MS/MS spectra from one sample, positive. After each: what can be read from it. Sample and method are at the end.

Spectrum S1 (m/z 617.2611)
- m/z 140.071: 24 C7H10NO2+
- m/z 146.061: 4
- m/z 148.076: 30 C9H10NO+
- m/z 236.185: 4
- m/z 269.128: 5
- m/z 287.139: 100 C16H19N2O3+
- m/z 335.231: 4
- m/z 339.365: 5
- m/z 339.400: 7
- m/z 390.183: 4
- m/z 430.095: 4
- m/z 432.192: 18 C25H26N3O4+
- m/z 433.198: 5 C22H29N2O7+
- m/z 443.736: 3
- m/z 458.170: 9
- m/z 573.270: 11 C32H37N4O6+ loss of CO2
- m/z 599.252: 8 C33H35N4O7+ loss of H2O
Annotation?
C33H37N4O8+; most likely C33H36N4O8 as [M+H]+. No structure assigned. Class: Tetrapyrroles and derivatives. Estimated probability 0.94. It comes off at 310 s.

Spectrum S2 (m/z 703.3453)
- m/z 86.097: 8 C5H12N+
- m/z 120.081: 9 C8H10N+
- m/z 188.144: 3
- m/z 275.139: 11 C15H19N2O3+
- m/z 304.167: 4 C16H22N3O3+
- m/z 332.161: 5 C17H22N3O4+
- m/z 352.166: 6 C20H22N3O3+
- m/z 369.191: 5 C19H29O7+
- m/z 397.189: 25
- m/z 415.197: 22 C21H27N4O5+
- m/z 425.182: 61 C22H25N4O5+
- m/z 443.192: 100 C22H27N4O6+
- m/z 443.253: 5
- m/z 510.274: 13
- m/z 527.226: 5 C25H31N6O7+
- m/z 528.283: 25 C27H38N5O6+
- m/z 538.263: 10
- m/z 545.239: 16 C30H33N4O6+
- m/z 556.276: 36 C28H38N5O7+
- m/z 562.268: 4
- m/z 590.260: 6 C31H36N5O7+
- m/z 629.342: 4
- m/z 630.333: 6
- m/z 657.341: 8 C36H45N6O6+ loss of CH2O2
- m/z 658.320: 10
- m/z 675.350: 45 C36H47N6O7+ loss of CO
- m/z 685.329: 6
- m/z 703.344: 22 C37H47N6O8+ (precursor)
Annotation?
C37H47N6O8+; most likely C37H46N6O8 as [M+H]+. No structure assigned. Class: Carboxylic acids and derivatives. Estimated probability 0.98. It comes off at 319 s.

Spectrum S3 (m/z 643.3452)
- m/z 72.081: 31 C4H10N+
- m/z 86.097: 68 C5H12N+
- m/z 185.165: 12 C10H21N2O+
- m/z 316.166: 23 C17H22N3O3+
- m/z 340.166: 26 C19H22N3O3+
- m/z 358.176: 100 C19H24N3O4+
- m/z 368.160: 37 C20H22N3O4+
- m/z 386.171: 8 C20H24N3O5+
- m/z 396.156: 37 C21H22N3O5+
- m/z 412.223: 15 C23H30N3O4+
- m/z 413.181: 26 C18H27N3O8+•
- m/z 414.166: 57 C21H24N3O6+
- m/z 429.251: 7 C23H33N4O4+
- m/z 431.191: 57
- m/z 443.266: 9 C24H35N4O4+
- m/z 453.251: 15 C25H33N4O4+
- m/z 471.260: 31 C25H35N4O5+
- m/z 481.245: 15 C26H33N4O5+
- m/z 499.253: 11 C21H35N6O8+
- m/z 516.286: 17 C31H38N3O4+
- m/z 527.250: 19 C27H35N4O7+
- m/z 542.335: 40 C29H44N5O5+
- m/z 544.276: 58 C27H38N5O7+ loss of C5H9NO
- m/z 552.320: 9 C30H42N5O5+ loss of C2H5NO3
- m/z 580.313: 10 C31H42N5O6+ loss of CH5NO2
- m/z 598.327: 28
- m/z 615.349: 25
- m/z 643.345: 54 C32H47N6O8+ (precursor)
Annotation?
C32H47N6O8+; most likely C32H46N6O8 as [M+H]+. No structure assigned. Class: Carboxylic acids and derivatives. Estimated probability 0.99. It comes off at 322 s.

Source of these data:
Sample origin: Bauhinia tomentosa
Acquired on: Orbitrap Fusion
Preparation in this study: Methanolic extracts of plant tissue analysed on an Orbitrap Fusion mass spectrometer.
Study design: Methanolic extracts of three plant species known to produce the moroidin peptide were analysed by mass spectrometry. The design compares different species and tissues rather than treatments.
Run details: extract: methanol; method: Orbitrap Fusion; material: seed
Title: Moroidin producing plant extracts
Tags: moroidin
